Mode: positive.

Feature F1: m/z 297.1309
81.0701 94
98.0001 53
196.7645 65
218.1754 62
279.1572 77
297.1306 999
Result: No confident match or formula. tR 91 s.

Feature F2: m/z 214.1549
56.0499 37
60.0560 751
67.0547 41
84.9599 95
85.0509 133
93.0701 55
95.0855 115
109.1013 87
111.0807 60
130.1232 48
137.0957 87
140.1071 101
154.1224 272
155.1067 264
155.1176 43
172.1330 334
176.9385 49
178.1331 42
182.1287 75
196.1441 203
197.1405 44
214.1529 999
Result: No annotation. tR 92 s.

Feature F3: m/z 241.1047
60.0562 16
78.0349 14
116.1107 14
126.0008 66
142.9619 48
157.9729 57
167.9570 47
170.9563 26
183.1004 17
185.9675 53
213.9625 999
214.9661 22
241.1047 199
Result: No annotation. tR 97 s.

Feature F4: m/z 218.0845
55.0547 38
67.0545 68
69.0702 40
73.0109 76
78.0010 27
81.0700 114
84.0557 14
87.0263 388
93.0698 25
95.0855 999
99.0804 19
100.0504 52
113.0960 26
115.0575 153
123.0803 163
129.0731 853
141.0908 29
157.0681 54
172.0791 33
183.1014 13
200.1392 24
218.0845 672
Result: Ion formula C9H16NO3S+; adduct and structure open. Confidence 0.99. tR 98 s.
Peak assignments: 67.0545 C5H7+ (loss of C4H9NO3S); 73.0109 C3H5S+ (loss of C6H11NO3); 81.0700 C6H9+ (loss of C3H7NO3S); 87.0263 C4H7S+ (loss of C5H9NO3); 95.0855 C7H11+ (loss of C2H5NO3S); 115.0575 C6H11S+ (loss of C3H5NO3); 123.0803 C8H11O+ (loss of CH5NO2S); 129.0731 C7H13S+ (loss of C2H3NO3); 157.0681 C8H13OS+ (loss of CH3NO2); 218.0845 precursor

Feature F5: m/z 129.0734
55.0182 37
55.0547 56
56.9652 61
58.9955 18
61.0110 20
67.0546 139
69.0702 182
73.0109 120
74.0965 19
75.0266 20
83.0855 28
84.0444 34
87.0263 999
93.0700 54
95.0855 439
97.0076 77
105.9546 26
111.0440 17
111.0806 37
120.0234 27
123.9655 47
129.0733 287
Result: Ion formula C7H13S+; adduct and structure open. Confidence 1.00. tR 98 s.
Peak assignments: 55.0547 C4H7+ (loss of C3H6S); 67.0546 C5H7+ (loss of C2H6S); 69.0702 C5H9+ (loss of C2H4S); 73.0109 C3H5S+ (loss of C4H8); 87.0263 C4H7S+ (loss of C3H6); 93.0700 C7H9+ (loss of H4S); 95.0855 C7H11+ (loss of H2S); 129.0733 precursor

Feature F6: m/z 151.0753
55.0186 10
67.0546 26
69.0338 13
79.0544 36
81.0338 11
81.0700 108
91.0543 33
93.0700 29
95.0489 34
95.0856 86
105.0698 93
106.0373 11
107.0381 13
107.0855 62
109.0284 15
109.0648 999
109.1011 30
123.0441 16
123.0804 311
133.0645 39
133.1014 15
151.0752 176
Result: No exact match. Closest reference: 3-(2-hydroxyphenyl)propanoate, O=C(O)CCc1ccccc1O ([M+H-H2O]+ 149.0597), shifted by +2.0157 (+H2). That gives C9H11O2+. Likely change: two more hydrogens (a reduced form). The formula is firmer than the structure. tR 99 s.
Peak assignments: 55.0186 C3H3O+ (loss of C6H8O); 79.0544 C6H7+ (loss of C3H4O2); 81.0700 C6H9+ (loss of C3H2O2); 91.0543 C7H7+ (loss of C2H4O2); 93.0700 C7H9+ (loss of C2H2O2); 95.0489 C6H7O+ (loss of C3H4O); 95.0856 C7H11+ (loss of C2O2); 105.0698 C8H9+ (loss of CH2O2); 109.0648 C7H9O+ (loss of C2H2O); 123.0804 C8H11O+ (loss of CO); 151.0752 precursor

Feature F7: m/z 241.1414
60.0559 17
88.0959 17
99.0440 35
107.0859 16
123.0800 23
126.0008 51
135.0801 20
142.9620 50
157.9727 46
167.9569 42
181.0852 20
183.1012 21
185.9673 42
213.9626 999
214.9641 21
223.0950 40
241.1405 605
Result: Unknown. tR 100 s.

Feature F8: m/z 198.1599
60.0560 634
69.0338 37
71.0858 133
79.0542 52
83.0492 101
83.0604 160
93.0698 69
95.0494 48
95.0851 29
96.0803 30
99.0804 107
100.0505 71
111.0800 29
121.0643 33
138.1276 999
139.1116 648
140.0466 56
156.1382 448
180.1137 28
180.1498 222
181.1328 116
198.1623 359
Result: Ion formula C10H20N3O+; adduct and structure open. Confidence 0.98. tR 106 s.
Peak assignments: 71.0858 C5H11+ (loss of C5H9N3O); 79.0542 C6H7+ (loss of C4H13N3O); 83.0492 C5H7O+ (loss of C5H13N3); 83.0604 C4H7N2+ (loss of C6H13NO); 93.0698 C7H9+ (loss of C3H11N3O); 95.0494 C6H7O+ (loss of C4H13N3); 99.0804 C6H11O+ (loss of C4H9N3); 100.0505 C3H6N3O+ (loss of C7H14); 138.1276 C9H16N+ (loss of CH4N2O); 139.1116 C9H15O+ (loss of CH5N3); 156.1382 C9H18NO+ (loss of CH2N2); 180.1498 C10H18N3+ (loss of H2O); 181.1328 C10H17N2O+ (loss of NH3); 198.1623 precursor

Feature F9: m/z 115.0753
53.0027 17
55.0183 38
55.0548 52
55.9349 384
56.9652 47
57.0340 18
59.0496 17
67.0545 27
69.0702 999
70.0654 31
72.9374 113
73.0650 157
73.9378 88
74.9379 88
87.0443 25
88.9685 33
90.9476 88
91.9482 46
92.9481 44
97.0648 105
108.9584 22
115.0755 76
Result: Likely formula C6H10O2 ([M+H]+, ion C6H11O2+). Class: Lactones. Confidence 0.97. tR 110 s.
Peak assignments: 55.0548 C4H7+ (loss of C2H4O2); 69.0702 C5H9+ (loss of CH2O2); 73.0650 C4H9O+ (loss of C2H2O); 97.0648 C6H9O+ (loss of H2O); 115.0755 precursor
Candidates for C6H10O2 [M+H]+, with the chance of each: Caprolactone, O=C1CCCCCO1: 26%; none of these: 74%

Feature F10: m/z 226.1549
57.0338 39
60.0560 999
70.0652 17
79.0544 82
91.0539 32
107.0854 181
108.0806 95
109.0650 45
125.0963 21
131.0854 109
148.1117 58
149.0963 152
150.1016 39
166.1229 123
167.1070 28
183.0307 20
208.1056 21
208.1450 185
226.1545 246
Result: Likely formula C11H19N3O2 ([M+H]+, ion C11H20N3O2+). Confidence 0.77. tR 113 s.
Peak assignments: 79.0544 C6H7+ (loss of C5H13N3O2); 107.0854 C8H11+ (loss of C3H9N3O2); 108.0806 C7H10N+ (loss of C4H10N2O2); 109.0650 C7H9O+ (loss of C4H11N3O); 131.0854 C10H11+ (loss of CH9N3O2); 148.1117 C10H14N+ (loss of CH6N2O2); 149.0963 C10H13O+ (loss of CH7N3O); 166.1229 C10H16NO+ (loss of CH4N2O); 208.1450 C11H18N3O+ (loss of H2O); 226.1545 precursor

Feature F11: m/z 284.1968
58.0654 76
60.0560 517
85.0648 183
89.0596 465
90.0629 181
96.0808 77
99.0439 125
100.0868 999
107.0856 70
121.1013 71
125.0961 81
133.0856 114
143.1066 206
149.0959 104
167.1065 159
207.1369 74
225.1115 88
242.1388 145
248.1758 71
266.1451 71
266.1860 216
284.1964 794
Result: Best ion formula, uncertain: C14H26N3O3+. Confidence 0.59. tR 115 s.
Peak assignments: 58.0654 C3H8N+; 85.0648 C5H9O+ (loss of C9H17N3O2); 96.0808 C6H10N+ (loss of C8H16N2O3); 99.0439 C5H7O2+ (loss of C9H19N3O); 100.0868 C4H10N3+ (loss of C10H16O3); 107.0856 C8H11+ (loss of C6H15N3O3); 125.0961 C8H13O+ (loss of C6H13N3O2); 143.1066 C8H15O2+ (loss of C6H11N3O); 149.0959 C10H13O+ (loss of C4H13N3O2); 167.1065 C10H15O2+ (loss of C4H11N3O); 248.1758 C14H22N3O+ (loss of 2 H2O); 266.1860 C14H24N3O2+ (loss of H2O); 284.1964 precursor

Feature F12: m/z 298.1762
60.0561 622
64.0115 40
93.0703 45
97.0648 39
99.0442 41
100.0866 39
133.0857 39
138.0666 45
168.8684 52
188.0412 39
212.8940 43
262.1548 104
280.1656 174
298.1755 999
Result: Best ion formula, uncertain: C14H24N3O4+. Confidence 0.61. tR 120 s.
Peak assignments: 93.0703 C7H9+; 97.0648 C6H9O+; 99.0442 C5H7O2+ (loss of C9H17N3O2); 100.0866 C4H10N3+ (loss of C10H14O4); 138.0666 C6H8N3O+ (loss of C8H16O3); 262.1548 C14H20N3O2+ (loss of 2 H2O); 280.1656 C14H22N3O3+ (loss of H2O); 298.1755 precursor

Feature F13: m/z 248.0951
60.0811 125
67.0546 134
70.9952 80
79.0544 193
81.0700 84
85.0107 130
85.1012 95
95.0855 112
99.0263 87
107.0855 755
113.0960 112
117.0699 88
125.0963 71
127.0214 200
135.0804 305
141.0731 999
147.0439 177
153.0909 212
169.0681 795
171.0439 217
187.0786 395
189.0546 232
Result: Likely formula C10H17NO4S ([M+H]+, ion C10H18NO4S+). Confidence 0.93. tR 123 s.
Peak assignments: 60.0811 C3H10N+ (loss of C7H8O4S); 67.0546 C5H7+ (loss of C5H11NO4S); 70.9952 C3H3S+ (loss of C7H15NO4); 79.0544 C6H7+ (loss of C4H11NO4S); 81.0700 C6H9+ (loss of C4H9NO4S); 85.0107 C4H5S+ (loss of C6H13NO4); 85.1012 C6H13+ (loss of C4H5NO4S); 95.0855 C7H11+ (loss of C3H7NO4S); 99.0263 C5H7S+ (loss of C5H11NO4); 107.0855 C8H11+ (loss of C2H7NO4S); 113.0960 C7H13O+ (loss of C3H5NO3S); 117.0699 C9H9+ (loss of CH9NO4S); 125.0963 C8H13O+ (loss of C2H5NO3S); 127.0214 C6H7OS+ (loss of C4H11NO3); 135.0804 C9H11O+ (loss of CH7NO3S); 141.0731 C8H13S+ (loss of C2H5NO4); 147.0439 C9H7O2+ (loss of CH11NO2S); 153.0909 C9H13O2+ (loss of CH5NO2S); 169.0681 C9H13OS+ (loss of CH5NO3); 187.0786 C9H15O2S+ (loss of CH3NO2)

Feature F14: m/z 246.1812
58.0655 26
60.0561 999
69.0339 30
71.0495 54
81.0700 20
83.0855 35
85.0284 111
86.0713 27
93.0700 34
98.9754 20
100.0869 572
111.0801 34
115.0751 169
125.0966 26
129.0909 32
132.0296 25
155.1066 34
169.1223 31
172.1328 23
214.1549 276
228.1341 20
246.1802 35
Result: Ion formula C11H24N3O3+; adduct and structure open. This ion alone may not settle the call. Confidence 0.93. tR 126 s.
Peak assignments: 71.0495 C4H7O+ (loss of C7H17N3O2); 85.0284 C4H5O2+ (loss of C7H19N3O); 100.0869 C4H10N3+ (loss of C7H14O3); 115.0751 C6H11O2+ (loss of C5H13N3O); 214.1549 C10H20N3O2+ (loss of CH4O); 246.1802 precursor

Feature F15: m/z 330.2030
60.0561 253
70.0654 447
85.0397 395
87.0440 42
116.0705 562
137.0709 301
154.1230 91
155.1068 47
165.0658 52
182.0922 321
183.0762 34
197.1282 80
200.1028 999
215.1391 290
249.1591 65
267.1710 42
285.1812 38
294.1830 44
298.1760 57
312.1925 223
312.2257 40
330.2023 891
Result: Ion formula C15H28N3O5+; adduct and structure open. Class: Carboxylic acids and derivatives. Confidence 0.98. tR 129 s.
Peak assignments: 70.0654 C4H8N+; 85.0397 C3H5N2O+; 116.0705 C5H10NO2+; 137.0709 C7H9N2O+ (loss of C8H19NO4); 154.1230 C9H16NO+ (loss of C6H12N2O4); 155.1068 C9H15O2+ (loss of C6H13N3O3); 165.0658 C8H9N2O2+ (loss of C7H19NO3); 182.0922 C8H12N3O2+ (loss of C7H16O3); 197.1282 C10H17N2O2+ (loss of C5H11NO3); 200.1028 C8H14N3O3+ (loss of C7H14O2); 215.1391 C10H19N2O3+ (loss of C5H9NO2); 249.1591 C14H21N2O2+ (loss of CH7NO3); 267.1710 C14H23N2O3+ (loss of CH5NO2); 298.1760 C14H24N3O4+ (loss of CH4O); 312.1925 C15H26N3O4+ (loss of H2O); 330.2023 precursor

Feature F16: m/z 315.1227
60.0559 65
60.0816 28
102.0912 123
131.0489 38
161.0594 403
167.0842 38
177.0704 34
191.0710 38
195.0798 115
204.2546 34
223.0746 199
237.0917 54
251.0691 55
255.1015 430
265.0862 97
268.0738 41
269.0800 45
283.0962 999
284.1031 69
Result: Ion formula C18H19O5+; adduct and structure open. Confidence 1.00. tR 132 s.
Peak assignments: 161.0594 C10H9O2+ (loss of C8H10O3); 195.0798 C14H11O+ (loss of C4H8O4); 223.0746 C15H11O2+ (loss of C3H8O3); 237.0917 C16H13O2+ (loss of C2H6O3); 255.1015 C16H15O3+ (loss of C2H4O2); 265.0862 C17H13O3+ (loss of CH6O2); 269.0800 C16H13O4+ (loss of C2H6O); 283.0962 C17H15O4+ (loss of CH4O)

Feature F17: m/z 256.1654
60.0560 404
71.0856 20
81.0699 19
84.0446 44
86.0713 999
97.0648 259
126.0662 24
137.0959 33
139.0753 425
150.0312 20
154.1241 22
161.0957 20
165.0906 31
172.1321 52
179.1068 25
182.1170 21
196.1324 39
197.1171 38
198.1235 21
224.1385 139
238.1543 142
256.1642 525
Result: Likely formula C12H21N3O3 ([M+H]+, ion C12H22N3O3+). Confidence 0.94. tR 133 s.
Peak assignments: 84.0446 C4H6NO+ (loss of C8H16N2O2); 86.0713 C3H8N3+ (loss of C9H14O3); 97.0648 C6H9O+ (loss of C6H13N3O2); 139.0753 C8H11O2+ (loss of C4H11N3O); 224.1385 C11H18N3O2+ (loss of CH4O); 238.1543 C12H20N3O2+ (loss of H2O); 256.1642 precursor

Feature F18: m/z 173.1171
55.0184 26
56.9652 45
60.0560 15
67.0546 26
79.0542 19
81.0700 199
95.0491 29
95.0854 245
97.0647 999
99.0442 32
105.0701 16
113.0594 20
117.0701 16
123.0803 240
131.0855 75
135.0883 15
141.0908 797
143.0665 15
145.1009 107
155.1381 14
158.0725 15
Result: Likely formula C9H16O3 ([M+H]+, ion C9H17O3+). Confidence 0.94. tR 134 s.
Peak assignments: 81.0700 C6H9+ (loss of C3H8O3); 95.0854 C7H11+ (loss of C2H6O3); 97.0647 C6H9O+ (loss of C3H8O2); 123.0803 C8H11O+ (loss of CH6O2); 141.0908 C8H13O2+ (loss of CH4O)
Candidates for C9H16O3 [M+H]+, with the chance of each: methyl 3-(oxan-3-yl)propanoate, COC(=O)CCC1CCCOC1: 11%; none of these: 89%

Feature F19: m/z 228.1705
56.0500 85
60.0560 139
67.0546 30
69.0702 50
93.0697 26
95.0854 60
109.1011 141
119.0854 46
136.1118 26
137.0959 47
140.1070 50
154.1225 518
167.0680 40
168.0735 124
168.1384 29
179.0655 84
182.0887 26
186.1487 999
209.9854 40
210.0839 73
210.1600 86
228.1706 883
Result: Ion formula C11H22N3O2+; adduct and structure open. Confidence 0.99. tR 135 s.
Peak assignments: 56.0500 C3H6N+ (loss of C8H16N2O2); 69.0702 C5H9+ (loss of C6H13N3O2); 95.0854 C7H11+ (loss of C4H11N3O2); 109.1011 C8H13+ (loss of C3H9N3O2); 119.0854 C9H11+ (loss of C2H11N3O2); 137.0959 C9H13O+ (loss of C2H9N3O); 140.1070 C8H14NO+ (loss of C3H8N2O); 154.1225 C9H16NO+ (loss of C2H6N2O); 186.1487 C10H20NO2+ (loss of CH2N2); 210.1600 C11H20N3O+ (loss of H2O); 228.1706 precursor

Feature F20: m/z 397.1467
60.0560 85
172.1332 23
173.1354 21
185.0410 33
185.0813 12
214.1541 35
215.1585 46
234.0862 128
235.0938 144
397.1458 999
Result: Likely formula C17H26O9 ([M+Na]+, ion C17H26NaO9+). Confidence 0.99. tR 136 s.
Peak assignments: 185.0410 C6H10NaO5+; 185.0813 C9H13O4+; 234.0862 C11H15NaO4+•; 235.0938 C11H16NaO4+ (loss of C6H10O5); 397.1458 precursor
Candidates for C17H26O9 [M+Na]+, with the chance of each: Dihydrosyringin, COc1cc(CCCO)cc(OC)c1OC1OC(CO)C(O)C(O)C1O: 10%; none of these: 90%

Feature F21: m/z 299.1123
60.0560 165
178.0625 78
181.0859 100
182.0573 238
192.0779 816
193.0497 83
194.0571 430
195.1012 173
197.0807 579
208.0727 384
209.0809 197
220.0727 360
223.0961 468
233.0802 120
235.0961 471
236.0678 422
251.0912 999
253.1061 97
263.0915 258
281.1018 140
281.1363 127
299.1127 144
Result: Ion formula C14H19O7+; adduct and structure open. Confidence 0.99. tR 136 s.
Peak assignments: 181.0859 C10H13O3+ (loss of C4H6O4); 182.0573 C9H10O4+•; 192.0779 C11H12O3+•; 193.0497 C10H9O4+ (loss of C4H10O3); 194.0571 C10H10O4+•; 195.1012 C11H15O3+ (loss of C3H4O4); 197.0807 C10H13O4+ (loss of C4H6O3); 208.0727 C11H12O4+•; 209.0809 C11H13O4+ (loss of C3H6O3); 220.0727 C12H12O4+•; 223.0961 C12H15O4+ (loss of C2H4O3); 233.0802 C13H13O4+ (loss of CH6O3); 235.0961 C13H15O4+ (loss of CH2O2 + H2O); 236.0678 C12H12O5+•; 251.0912 C13H15O5+ (loss of CH4O2); 253.1061 C13H17O5+ (loss of CH2O2); 263.0915 C14H15O5+ (loss of 2 H2O); 281.1018 C14H17O6+ (loss of H2O); 299.1127 precursor

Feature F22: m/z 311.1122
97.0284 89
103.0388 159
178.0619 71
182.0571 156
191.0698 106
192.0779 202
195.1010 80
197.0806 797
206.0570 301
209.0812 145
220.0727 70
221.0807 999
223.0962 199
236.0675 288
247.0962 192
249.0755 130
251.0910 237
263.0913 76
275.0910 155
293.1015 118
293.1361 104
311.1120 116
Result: Ion formula C15H19O7+; adduct and structure open. Confidence 0.99. tR 137 s.
Peak assignments: 97.0284 C5H5O2+; 103.0388 C4H7O3+; 182.0571 C9H10O4+•; 191.0698 C11H11O3+ (loss of C4H8O4); 192.0779 C11H12O3+•; 195.1010 C11H15O3+ (loss of C4H4O4); 197.0806 C10H13O4+ (loss of C5H6O3); 206.0570 C11H10O4+•; 209.0812 C11H13O4+ (loss of C4H6O3); 221.0807 C12H13O4+ (loss of C3H6O3); 223.0962 C12H15O4+ (loss of C3H4O3); 236.0675 C12H12O5+•; 247.0962 C14H15O4+ (loss of CH2O2 + H2O); 249.0755 C13H13O5+ (loss of C2H6O2); 251.0910 C13H15O5+ (loss of C2H4O2); 263.0913 C14H15O5+ (loss of CH4O2); 275.0910 C15H15O5+ (loss of 2 H2O); 293.1015 C15H17O6+ (loss of H2O); 311.1120 precursor

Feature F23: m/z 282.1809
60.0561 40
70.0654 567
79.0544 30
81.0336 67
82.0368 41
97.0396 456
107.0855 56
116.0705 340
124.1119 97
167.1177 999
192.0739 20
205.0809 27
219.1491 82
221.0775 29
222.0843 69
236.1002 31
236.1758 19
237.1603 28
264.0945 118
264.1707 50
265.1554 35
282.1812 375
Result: Best ion formula, uncertain: C14H24N3O3+. Confidence 0.81. tR 138 s.
Peak assignments: 70.0654 C4H8N+; 81.0336 C5H5O+; 97.0396 C4H5N2O+ (loss of C10H19NO2); 107.0855 C8H11+ (loss of C6H13N3O3); 116.0705 C5H10NO2+ (loss of C9H14N2O); 124.1119 C8H14N+ (loss of C6H10N2O3); 167.1177 C9H15N2O+ (loss of C5H9NO2); 219.1491 C13H19N2O+ (loss of CH5NO2); 264.1707 C14H22N3O2+ (loss of H2O); 282.1812 precursor

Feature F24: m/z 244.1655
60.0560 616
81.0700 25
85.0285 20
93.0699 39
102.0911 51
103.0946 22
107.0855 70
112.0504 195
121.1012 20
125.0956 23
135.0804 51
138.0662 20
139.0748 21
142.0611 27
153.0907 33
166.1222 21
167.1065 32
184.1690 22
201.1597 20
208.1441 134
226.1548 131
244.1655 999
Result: Best ion formula, uncertain: C11H22N3O3+. Confidence 0.64. tR 138 s.
Peak assignments: 81.0700 C6H9+ (loss of C5H13N3O3); 93.0699 C7H9+ (loss of C4H13N3O3); 102.0911 C5H12NO+ (loss of C6H10N2O2); 107.0855 C8H11+ (loss of C3H11N3O3); 112.0504 C4H6N3O+ (loss of C7H16O2); 135.0804 C9H11O+ (loss of C2H11N3O2); 142.0611 C5H8N3O2+ (loss of C6H14O); 153.0907 C9H13O2+ (loss of C2H9N3O); 167.1065 C10H15O2+ (loss of CH7N3O); 208.1441 C11H18N3O+ (loss of 2 H2O); 226.1548 C11H20N3O2+ (loss of H2O); 244.1655 precursor

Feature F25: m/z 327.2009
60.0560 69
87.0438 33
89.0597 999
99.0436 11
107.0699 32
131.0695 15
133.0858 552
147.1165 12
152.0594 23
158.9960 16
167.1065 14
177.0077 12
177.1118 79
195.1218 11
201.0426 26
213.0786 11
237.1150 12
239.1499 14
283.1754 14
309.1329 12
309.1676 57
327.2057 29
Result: C14H30O8, seen as [M+H]+; assigned to heptaethylene glycol, OCCOCCOCCOCCOCCOCCOCCO. Class: Organooxygen compounds. Confidence 0.96. tR 142 s.
Peak assignments: 89.0597 C4H9O2+ (*CCOCCO); 133.0858 C6H13O3+ (*CCOCCOCCO); 177.1118 C8H17O4+ (*CCOCCOCCOCCO)
Candidates for C14H30O8 [M+H]+, with the chance of each: heptaethylene glycol, OCCOCCOCCOCCOCCOCCOCCO: 96%; none of these: 4%

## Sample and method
Source given for the study: environmental samples
Acquired on: Q Exactive
Study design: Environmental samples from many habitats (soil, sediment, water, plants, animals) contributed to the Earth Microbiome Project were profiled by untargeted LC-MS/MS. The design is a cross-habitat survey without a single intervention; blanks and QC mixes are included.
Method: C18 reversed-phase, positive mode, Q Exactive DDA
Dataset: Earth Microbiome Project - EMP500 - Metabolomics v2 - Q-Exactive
